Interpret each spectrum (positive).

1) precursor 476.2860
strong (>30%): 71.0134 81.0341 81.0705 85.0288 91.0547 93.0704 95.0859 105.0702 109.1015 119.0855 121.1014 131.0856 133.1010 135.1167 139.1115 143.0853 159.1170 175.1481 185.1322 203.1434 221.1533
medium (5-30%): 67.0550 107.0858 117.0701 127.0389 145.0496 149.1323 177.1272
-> Ion formula probably C23H42NO9+. This ion alone may not settle the call. Estimated probability 0.85. Retention 296 s.
Peak formulas, by exact mass: 67.0550 C5H7+; 71.0134 C3H3O2+; 81.0341 C5H5O+; 81.0705 C6H9+; 85.0288 C4H5O2+; 91.0547 C7H7+; 93.0704 C7H9+; 95.0859 C7H11+; 105.0702 C8H9+; 107.0858 C8H11+; 109.1015 C8H13+; 117.0701 C9H9+; 119.0855 C9H11+; 121.1014 C9H13+; 127.0389 C6H7O3+; 131.0856 C10H11+; 133.1010 C10H13+; 135.1167 C10H15+; 139.1115 C9H15O+; 143.0853 C11H11+; 145.0496 C6H9O4+; 149.1323 C11H17+; 159.1170 C12H15+; 175.1481 C13H19+; 177.1272 C12H17O+; 185.1322 C14H17+; 203.1434 C14H19O+; 221.1533 C14H21O2+

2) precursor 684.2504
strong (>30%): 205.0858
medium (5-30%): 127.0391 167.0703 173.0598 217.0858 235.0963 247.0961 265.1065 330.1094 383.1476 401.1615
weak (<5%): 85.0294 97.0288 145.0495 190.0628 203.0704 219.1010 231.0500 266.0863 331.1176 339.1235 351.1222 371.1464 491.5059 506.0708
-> C31H42NO16+; most likely C31H38O16 as [M+NH4]+. No structure assigned. Estimated probability 0.99. Retention 296 s.
Peak formulas, by exact mass: 97.0288 C5H5O2+; 127.0391 C6H7O3+; 167.0703 C9H11O3+; 173.0598 C11H9O2+; 205.0858 C12H13O3+; 217.0858 C13H13O3+; 235.0963 C13H15O4+; 247.0961 C14H15O4+; 265.1065 C14H17O5+; 351.1222 C21H19O5+; 383.1476 C22H23O6+; 401.1615 C22H25O7+
Chance of each structure for C31H38O16 [M+NH4]+: COc1cc(C2OCC3C(c4cc(OC)c(OC5OC(COC(=O)CC(=O)O)C(O)C(O)C5O)c(OC)c4)OCC23)cc(OC)c1O (in silico), p=0.22; none of these, p=0.78

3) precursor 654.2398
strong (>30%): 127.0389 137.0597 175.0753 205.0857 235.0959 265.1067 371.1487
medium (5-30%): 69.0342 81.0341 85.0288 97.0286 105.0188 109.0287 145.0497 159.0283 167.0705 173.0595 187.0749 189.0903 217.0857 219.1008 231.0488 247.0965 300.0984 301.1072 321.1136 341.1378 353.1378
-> C30H40NO15+; most likely C30H36O15 as [M+NH4]+. No structure assigned. Class: Lignan glycosides. Estimated probability 0.99. Retention 297 s.
Peak formulas, by exact mass: 69.0342 C4H5O+; 81.0341 C5H5O+; 85.0288 C4H5O2+; 97.0286 C5H5O2+; 105.0188 C3H5O4+; 109.0287 C6H5O2+; 127.0389 C6H7O3+; 137.0597 C8H9O2+; 145.0497 C6H9O4+; 159.0283 C6H7O5+; 167.0705 C9H11O3+; 173.0595 C11H9O2+; 175.0753 C11H11O2+; 187.0749 C12H11O2+; 189.0903 C12H13O2+; 205.0857 C12H13O3+; 217.0857 C13H13O3+; 219.1008 C13H15O3+; 235.0959 C13H15O4+; 247.0965 C14H15O4+; 265.1067 C14H17O5+; 300.0984 C17H16O5+•; 301.1072 C17H17O5+; 321.1136 C20H17O4+; 341.1378 C20H21O5+; 353.1378 C21H21O5+; 371.1487 C21H23O6+

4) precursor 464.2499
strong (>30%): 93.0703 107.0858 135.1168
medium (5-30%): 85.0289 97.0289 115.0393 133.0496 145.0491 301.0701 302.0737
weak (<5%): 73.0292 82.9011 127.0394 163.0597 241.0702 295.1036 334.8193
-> [M+NH4]+ of C21H34O10. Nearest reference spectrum [(1S,5R)-6,6-Dimethylbicyclo[3.1.1]hept-2-en-2-yl]methyl 6-O-alpha-L-arabinopyranosyl-beta-D-glucopyranoside, CC1(C)C2CC=C(COC3OC(COC4OCC(O)C(O)C4O)C(O)C(O)C3O)C1C2; the fit is partial, so an isomer is as likely. Could also be CC1(C)C2CC=C(COC3OC(COC4OCC(O)(CO)C4O)C(O)C(O)C3O)C1C2. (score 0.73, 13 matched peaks). Retention 297 s.
Peak formulas, by exact mass: 73.0292 C3H5O2+; 85.0289 C4H5O2+; 93.0703 C7H9+; 97.0289 C5H5O2+; 107.0858 C8H11+; 115.0393 C5H7O3+; 127.0394 C6H7O3+; 133.0496 C5H9O4+; 135.1168 C10H15+; 145.0491 C6H9O4+; 163.0597 C6H11O5+; 241.0702 C11H13O6+; 295.1036 C11H19O9+

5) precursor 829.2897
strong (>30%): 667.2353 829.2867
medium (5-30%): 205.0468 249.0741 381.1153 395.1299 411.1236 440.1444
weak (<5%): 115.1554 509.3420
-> C39H50NaO18+; most likely C39H50O18 as [M+Na]+. No structure assigned. Class: Lignan glycosides. Estimated probability 0.98. Retention 298 s.
Peak formulas, by exact mass: 205.0468 C9H10NaO4+; 249.0741 C11H14NaO5+; 381.1153 C16H22NaO9+; 411.1236 C26H19O5+; 440.1444 C22H25NaO8+•; 667.2353 C33H40NaO13+; 829.2867 C39H50NaO18+ (precursor)
Chance of each structure for C39H50O18 [M+Na]+: COc1cc(C2OCC3C(c4cc(OC)c(OC(CO)C(O)c5cc(OC)c(OC6OC(CO)C(O)C(O)C6O)c(OC)c5)c(OC)c4)OCC23)cc(OC)c1O, p=0.29; COc1cc(C(O)C(CO)Oc2c(OC)cc(C3OCC4C(c5cc(OC)c(OC6OC(CO)C(O)C(O)C6O)c(OC)c5)OCC34)cc2OC)cc(OC)c1O, p=0.07; COc1cc(C2OCC3C(c4cc(OC)c(OC(CO)C(O)c5ccc(OC)c(OC6OC(CO)C(O)C(O)C6O)c5OC)c(OC)c4)OCC23)cc(OC)c1O (in silico), p=0.03; none of these, p=0.61

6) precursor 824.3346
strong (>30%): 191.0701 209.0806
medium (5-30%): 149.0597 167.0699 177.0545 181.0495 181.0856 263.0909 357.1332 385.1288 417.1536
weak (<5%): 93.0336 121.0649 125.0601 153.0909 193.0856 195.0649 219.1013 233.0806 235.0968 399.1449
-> C39H54NO18+; most likely C39H50O18 as [M+NH4]+. No structure assigned. Class: Lignan glycosides. Estimated probability 0.98. Retention 298 s.
Peak formulas, by exact mass: 149.0597 C9H9O2+; 167.0699 C9H11O3+; 177.0545 C10H9O3+; 181.0495 C9H9O4+; 181.0856 C10H13O3+; 191.0701 C11H11O3+; 209.0806 C11H13O4+; 235.0968 C13H15O4+; 263.0909 C14H15O5+; 357.1332 C20H21O6+; 385.1288 C21H21O7+; 417.1536 C22H25O8+
Chance of each structure for C39H50O18 [M+NH4]+: COc1cc(C2OCC3C(c4cc(OC)c(OC(CO)C(O)c5cc(OC)c(OC6OC(CO)C(O)C(O)C6O)c(OC)c5)c(OC)c4)OCC23)cc(OC)c1O, p=0.09; COc1cc(C(O)C(CO)Oc2c(OC)cc(C3OCC4C(c5cc(OC)c(OC6OC(CO)C(O)C(O)C6O)c(OC)c5)OCC34)cc2OC)cc(OC)c1O, p=0.07; none of these, p=0.84

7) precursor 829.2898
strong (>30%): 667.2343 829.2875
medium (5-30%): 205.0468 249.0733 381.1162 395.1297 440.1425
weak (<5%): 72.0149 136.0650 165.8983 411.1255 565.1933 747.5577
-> C39H50NaO18+; most likely C39H50O18 as [M+Na]+. No structure assigned. Class: Lignan glycosides. Estimated probability 0.97. Retention 299 s.
Peak formulas, by exact mass: 205.0468 C9H10NaO4+; 249.0733 C11H14NaO5+; 381.1162 C16H22NaO9+; 411.1255 C17H24NaO10+; 667.2343 C33H40NaO13+; 829.2875 C39H50NaO18+ (precursor)
Chance of each structure for C39H50O18 [M+Na]+: COc1cc(C2OCC3C(c4cc(OC)c(OC(CO)C(O)c5cc(OC)c(OC6OC(CO)C(O)C(O)C6O)c(OC)c5)c(OC)c4)OCC23)cc(OC)c1O, p=0.29; COc1cc(C(O)C(CO)Oc2c(OC)cc(C3OCC4C(c5cc(OC)c(OC6OC(CO)C(O)C(O)C6O)c(OC)c5)OCC34)cc2OC)cc(OC)c1O, p=0.07; COc1cc(C2OCC3C(c4cc(OC)c(OC(CO)C(O)c5ccc(OC)c(OC6OC(CO)C(O)C(O)C6O)c5OC)c(OC)c4)OCC23)cc(OC)c1O (in silico), p=0.03; none of these, p=0.61

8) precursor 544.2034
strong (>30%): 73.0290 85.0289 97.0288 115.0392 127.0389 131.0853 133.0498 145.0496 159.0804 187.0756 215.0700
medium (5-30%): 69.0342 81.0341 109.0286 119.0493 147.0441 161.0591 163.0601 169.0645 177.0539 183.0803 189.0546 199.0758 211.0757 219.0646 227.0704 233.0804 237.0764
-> C24H34NO13+; most likely C24H30O13 as [M+NH4]+. No structure assigned. Estimated probability 0.99. Retention 299 s.
Peak formulas, by exact mass: 69.0342 C4H5O+; 73.0290 C3H5O2+; 81.0341 C5H5O+; 85.0289 C4H5O2+; 97.0288 C5H5O2+; 109.0286 C6H5O2+; 115.0392 C5H7O3+; 119.0493 C8H7O+; 127.0389 C6H7O3+; 131.0853 C10H11+; 133.0498 C5H9O4+; 145.0496 C6H9O4+; 147.0441 C9H7O2+; 159.0804 C11H11O+; 161.0591 C10H9O2+; 163.0601 C6H11O5+; 169.0645 C12H9O+; 177.0539 C10H9O3+; 183.0803 C13H11O+; 187.0756 C12H11O2+; 189.0546 C11H9O3+; 199.0758 C13H11O2+; 211.0757 C14H11O2+; 215.0700 C13H11O3+; 219.0646 C12H11O4+; 227.0704 C14H11O3+; 233.0804 C13H13O4+; 237.0764 C12H13O5+

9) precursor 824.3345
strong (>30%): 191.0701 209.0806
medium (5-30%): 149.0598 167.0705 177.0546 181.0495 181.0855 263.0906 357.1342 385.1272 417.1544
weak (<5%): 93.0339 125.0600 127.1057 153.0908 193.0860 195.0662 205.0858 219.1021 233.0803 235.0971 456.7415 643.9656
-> C39H54NO18+; most likely C39H50O18 as [M+NH4]+. No structure assigned. Class: Lignan glycosides. Estimated probability 0.98. Retention 299 s.
Peak formulas, by exact mass: 149.0598 C9H9O2+; 153.0908 C9H13O2+; 167.0705 C9H11O3+; 177.0546 C10H9O3+; 181.0495 C9H9O4+; 181.0855 C10H13O3+; 191.0701 C11H11O3+; 209.0806 C11H13O4+; 235.0971 C13H15O4+; 263.0906 C14H15O5+; 357.1342 C20H21O6+; 385.1272 C21H21O7+; 417.1544 C22H25O8+
Chance of each structure for C39H50O18 [M+NH4]+: COc1cc(C2OCC3C(c4cc(OC)c(OC(CO)C(O)c5cc(OC)c(OC6OC(CO)C(O)C(O)C6O)c(OC)c5)c(OC)c4)OCC23)cc(OC)c1O, p=0.09; COc1cc(C(O)C(CO)Oc2c(OC)cc(C3OCC4C(c5cc(OC)c(OC6OC(CO)C(O)C(O)C6O)c(OC)c5)OCC34)cc2OC)cc(OC)c1O, p=0.07; none of these, p=0.84

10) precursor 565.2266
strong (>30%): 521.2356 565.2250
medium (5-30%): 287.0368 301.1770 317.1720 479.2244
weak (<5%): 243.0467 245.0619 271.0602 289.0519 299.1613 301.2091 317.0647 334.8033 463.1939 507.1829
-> C26H38NaO12+; most likely C26H38O12 as [M+Na]+. No structure assigned. Estimated probability 0.95. Retention 300 s.
Peak formulas, by exact mass: 287.0368 C9H12NaO9+; 299.1613 C17H24NaO3+; 301.1770 C17H26NaO3+; 317.0647 C14H14NaO7+; 317.1720 C17H26NaO4+; 463.1939 C22H32NaO9+; 479.2244 C23H36NaO9+ (C3H2O3 lost); 521.2356 C25H38NaO10+ (CO2 lost); 565.2250 C26H38NaO12+ (precursor)

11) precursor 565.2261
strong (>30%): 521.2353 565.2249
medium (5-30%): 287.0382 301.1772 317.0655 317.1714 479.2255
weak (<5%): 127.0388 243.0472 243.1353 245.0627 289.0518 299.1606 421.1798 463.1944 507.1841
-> C26H38NaO12+; most likely C26H38O12 as [M+Na]+. No structure assigned. Estimated probability 0.95. Retention 301 s.
Peak formulas, by exact mass: 243.0472 C8H12NaO7+; 287.0382 C9H12NaO9+; 289.0518 C9H14NaO9+; 301.1772 C17H26NaO3+; 317.1714 C17H26NaO4+; 479.2255 C23H36NaO9+ (C3H2O3 lost); 521.2353 C25H38NaO10+ (CO2 lost); 565.2249 C26H38NaO12+ (precursor)

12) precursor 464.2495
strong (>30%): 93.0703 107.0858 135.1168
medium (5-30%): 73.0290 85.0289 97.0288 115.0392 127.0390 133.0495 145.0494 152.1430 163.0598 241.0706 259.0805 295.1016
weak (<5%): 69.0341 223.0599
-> CC1(C)C2CC=C(COC3OC(COC4OCC(O)(CO)C4O)C(O)C(O)C3O)C1C2 or a close isomer (C21H34O10, [M+NH4]+). Estimated probability 0.95. Retention 301 s.
Peak formulas, by exact mass: 73.0290 C3H5O2+; 85.0289 C4H5O2+; 93.0703 C7H9+; 97.0288 C5H5O2+; 107.0858 C8H11+; 115.0392 C5H7O3+; 127.0390 C6H7O3+; 133.0495 C5H9O4+; 135.1168 C10H15+; 145.0494 C6H9O4+; 152.1430 C10H18N+; 163.0598 C6H11O5+; 223.0599 C11H11O5+; 241.0706 C11H13O6+; 259.0805 C11H15O7+; 295.1016 C11H19O9+
Chance of each structure for C21H34O10 [M+NH4]+: CC1(C)C2CC=C(COC3OC(COC4OC(CO)C(O)C4O)C(O)C(O)C3O)C1C2, p=0.09; CC1(C)C2CC=C(COC3OC(COC4OCC(O)(CO)C4O)C(O)C(O)C3O)C1C2, p=0.09; CC1(C)C2C=C(COC3OC(COC4OCC(O)(CO)C4O)C(O)C(O)C3O)CC1C2, p=0.08; CC1(C)C2CC=C(COC3OC(COC4OCC(O)C(O)C4O)C(O)C(O)C3O)C1C2, p=0.05; none of these, p=0.69

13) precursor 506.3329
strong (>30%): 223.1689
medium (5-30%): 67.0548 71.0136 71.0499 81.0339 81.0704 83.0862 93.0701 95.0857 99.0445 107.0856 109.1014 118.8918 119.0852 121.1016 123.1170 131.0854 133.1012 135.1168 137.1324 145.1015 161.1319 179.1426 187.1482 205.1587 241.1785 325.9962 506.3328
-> Ion formula C25H48NO9+; adduct and structure open. Estimated probability 0.98. Retention 303 s.
Peak formulas, by exact mass: 67.0548 C5H7+; 71.0136 C3H3O2+; 71.0499 C4H7O+; 81.0339 C5H5O+; 81.0704 C6H9+; 83.0862 C6H11+; 93.0701 C7H9+; 95.0857 C7H11+; 99.0445 C5H7O2+; 107.0856 C8H11+; 109.1014 C8H13+; 119.0852 C9H11+; 121.1016 C9H13+; 123.1170 C9H15+; 131.0854 C10H11+; 133.1012 C10H13+; 135.1168 C10H15+; 137.1324 C10H17+; 145.1015 C11H13+; 161.1319 C12H17+; 179.1426 C12H19O+; 187.1482 C14H19+; 205.1587 C14H21O+; 223.1689 C14H23O2+; 506.3328 C25H48NO9+ (precursor)

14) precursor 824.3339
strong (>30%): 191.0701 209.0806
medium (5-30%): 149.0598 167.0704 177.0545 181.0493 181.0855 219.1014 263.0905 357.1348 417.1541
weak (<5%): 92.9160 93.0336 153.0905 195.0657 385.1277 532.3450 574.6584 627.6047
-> C39H54NO18+; most likely C39H50O18 as [M+NH4]+. No structure assigned. Class: Lignan glycosides. Estimated probability 0.98. Retention 304 s.
Peak formulas, by exact mass: 149.0598 C9H9O2+; 167.0704 C9H11O3+; 177.0545 C10H9O3+; 181.0493 C9H9O4+; 181.0855 C10H13O3+; 191.0701 C11H11O3+; 195.0657 C10H11O4+; 209.0806 C11H13O4+; 219.1014 C13H15O3+; 263.0905 C14H15O5+; 357.1348 C20H21O6+; 385.1277 C21H21O7+; 417.1541 C22H25O8+
Chance of each structure for C39H50O18 [M+NH4]+: COc1cc(C2OCC3C(c4cc(OC)c(OC(CO)C(O)c5cc(OC)c(OC6OC(CO)C(O)C(O)C6O)c(OC)c5)c(OC)c4)OCC23)cc(OC)c1O, p=0.09; COc1cc(C(O)C(CO)Oc2c(OC)cc(C3OCC4C(c5cc(OC)c(OC6OC(CO)C(O)C(O)C6O)c(OC)c5)OCC34)cc2OC)cc(OC)c1O, p=0.07; none of these, p=0.84

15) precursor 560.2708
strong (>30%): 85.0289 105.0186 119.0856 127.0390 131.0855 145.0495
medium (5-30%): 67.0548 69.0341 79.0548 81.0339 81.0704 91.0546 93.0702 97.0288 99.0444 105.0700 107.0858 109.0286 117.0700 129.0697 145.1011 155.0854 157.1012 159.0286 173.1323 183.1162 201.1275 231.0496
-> C26H42NO12+; most likely C26H38O12 as [M+NH4]+. No structure assigned. Estimated probability 0.97. Retention 304 s.
Peak formulas, by exact mass: 67.0548 C5H7+; 69.0341 C4H5O+; 79.0548 C6H7+; 81.0339 C5H5O+; 81.0704 C6H9+; 85.0289 C4H5O2+; 91.0546 C7H7+; 93.0702 C7H9+; 97.0288 C5H5O2+; 99.0444 C5H7O2+; 105.0186 C3H5O4+; 105.0700 C8H9+; 107.0858 C8H11+; 109.0286 C6H5O2+; 117.0700 C9H9+; 119.0856 C9H11+; 127.0390 C6H7O3+; 129.0697 C10H9+; 131.0855 C10H11+; 145.0495 C6H9O4+; 145.1011 C11H13+; 155.0854 C12H11+; 157.1012 C12H13+; 159.0286 C6H7O5+; 173.1323 C13H17+; 183.1162 C14H15+; 201.1275 C14H17O+; 231.0496 C9H11O7+

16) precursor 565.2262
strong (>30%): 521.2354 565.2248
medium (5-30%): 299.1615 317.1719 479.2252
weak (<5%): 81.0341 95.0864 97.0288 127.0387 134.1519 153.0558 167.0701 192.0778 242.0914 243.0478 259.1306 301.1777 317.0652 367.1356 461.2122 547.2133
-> C26H38NaO12+; most likely C26H38O12 as [M+Na]+. No structure assigned. Estimated probability 0.94. Retention 305 s.
Peak formulas, by exact mass: 81.0341 C5H5O+; 259.1306 C14H20NaO3+; 299.1615 C17H24NaO3+; 301.1777 C17H26NaO3+; 317.0652 C14H14NaO7+; 317.1719 C17H26NaO4+; 367.1356 C16H24NaO8+; 479.2252 C23H36NaO9+ (C3H2O3 lost); 521.2354 C25H38NaO10+ (CO2 lost); 547.2133 C26H36NaO11+ (H2O lost); 565.2248 C26H38NaO12+ (precursor)

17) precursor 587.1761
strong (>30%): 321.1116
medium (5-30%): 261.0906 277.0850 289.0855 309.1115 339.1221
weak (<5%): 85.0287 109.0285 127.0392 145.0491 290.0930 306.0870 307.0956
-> Ion formula C29H31O13+; adduct and structure open. Estimated probability 0.98. Retention 305 s.
Peak formulas, by exact mass: 127.0392 C6H7O3+; 261.0906 C18H13O2+; 277.0850 C18H13O3+; 289.0855 C19H13O3+; 309.1115 C19H17O4+; 321.1116 C20H17O4+; 339.1221 C20H19O5+

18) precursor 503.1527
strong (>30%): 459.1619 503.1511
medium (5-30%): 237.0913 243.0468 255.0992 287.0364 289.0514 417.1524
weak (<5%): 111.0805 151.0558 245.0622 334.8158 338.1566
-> C23H28NaO11+; most likely C23H28O11 as [M+Na]+. No structure assigned. Estimated probability 0.95. Retention 305 s.
Peak formulas, by exact mass: 237.0913 C16H13O2+; 243.0468 C8H12NaO7+; 245.0622 C8H14NaO7+; 255.0992 C14H16NaO3+; 287.0364 C9H12NaO9+; 417.1524 C20H26NaO8+ (C3H2O3 lost); 459.1619 C22H28NaO9+ (CO2 lost); 503.1511 C23H28NaO11+ (precursor)

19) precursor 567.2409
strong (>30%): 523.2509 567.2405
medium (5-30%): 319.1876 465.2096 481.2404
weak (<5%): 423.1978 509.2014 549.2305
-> C26H40NaO12+; most likely C26H40O12 as [M+Na]+. No structure assigned. Estimated probability 0.98. Retention 306 s.
Peak formulas, by exact mass: 319.1876 C17H28NaO4+; 465.2096 C22H34NaO9+; 481.2404 C23H38NaO9+ (C3H2O3 lost); 523.2509 C25H40NaO10+ (CO2 lost); 567.2405 C26H40NaO12+ (precursor)

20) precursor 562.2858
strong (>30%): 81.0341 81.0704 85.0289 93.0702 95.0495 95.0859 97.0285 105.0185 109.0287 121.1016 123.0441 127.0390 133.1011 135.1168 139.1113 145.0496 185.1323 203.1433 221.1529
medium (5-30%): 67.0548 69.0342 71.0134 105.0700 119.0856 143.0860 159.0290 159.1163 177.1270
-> C26H44NO12+; most likely C26H40O12 as [M+NH4]+. No structure assigned. Estimated probability 0.98. Retention 307 s.
Peak formulas, by exact mass: 67.0548 C5H7+; 69.0342 C4H5O+; 71.0134 C3H3O2+; 81.0341 C5H5O+; 81.0704 C6H9+; 85.0289 C4H5O2+; 93.0702 C7H9+; 95.0495 C6H7O+; 95.0859 C7H11+; 97.0285 C5H5O2+; 105.0185 C3H5O4+; 105.0700 C8H9+; 109.0287 C6H5O2+; 119.0856 C9H11+; 121.1016 C9H13+; 123.0441 C7H7O2+; 127.0390 C6H7O3+; 133.1011 C10H13+; 135.1168 C10H15+; 139.1113 C9H15O+; 143.0860 C11H11+; 145.0496 C6H9O4+; 159.0290 C6H7O5+; 159.1163 C12H15+; 177.1270 C12H17O+; 185.1323 C14H17+; 203.1433 C14H19O+; 221.1529 C14H21O2+

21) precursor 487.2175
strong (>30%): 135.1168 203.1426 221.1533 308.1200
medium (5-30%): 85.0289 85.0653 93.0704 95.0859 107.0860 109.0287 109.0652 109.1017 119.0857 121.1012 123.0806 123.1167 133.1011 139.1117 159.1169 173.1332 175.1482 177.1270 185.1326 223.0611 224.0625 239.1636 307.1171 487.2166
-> Ion formula probably C23H35O11+. Estimated probability 0.79. Retention 308 s.
Peak formulas, by exact mass: 85.0289 C4H5O2+; 85.0653 C5H9O+; 93.0704 C7H9+; 95.0859 C7H11+; 107.0860 C8H11+; 109.0287 C6H5O2+; 109.0652 C7H9O+; 109.1017 C8H13+; 119.0857 C9H11+; 121.1012 C9H13+; 123.0806 C8H11O+; 123.1167 C9H15+; 133.1011 C10H13+; 135.1168 C10H15+; 139.1117 C9H15O+; 159.1169 C12H15+; 173.1332 C13H17+; 175.1482 C13H19+; 177.1270 C12H17O+; 185.1326 C14H17+; 203.1426 C14H19O+; 221.1533 C14H21O2+; 223.0611 C11H11O5+; 239.1636 C14H23O3+; 307.1171 C16H19O6+; 487.2166 C23H35O11+ (precursor)

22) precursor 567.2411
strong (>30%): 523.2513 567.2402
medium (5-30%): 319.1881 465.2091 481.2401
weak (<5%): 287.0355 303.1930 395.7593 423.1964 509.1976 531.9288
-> C26H40NaO12+; most likely C26H40O12 as [M+Na]+. No structure assigned. Estimated probability 0.98. Retention 308 s.
Peak formulas, by exact mass: 319.1881 C17H28NaO4+; 465.2091 C22H34NaO9+; 481.2401 C23H38NaO9+ (C3H2O3 lost); 509.1976 C23H34NaO11+ (C3H6O lost); 523.2513 C25H40NaO10+ (CO2 lost); 567.2402 C26H40NaO12+ (precursor)

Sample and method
Species: Leucanthemum
Instrument: Orbitrap Fusion
Material: leaf
Setting: botanical garden, adult live plants
Title: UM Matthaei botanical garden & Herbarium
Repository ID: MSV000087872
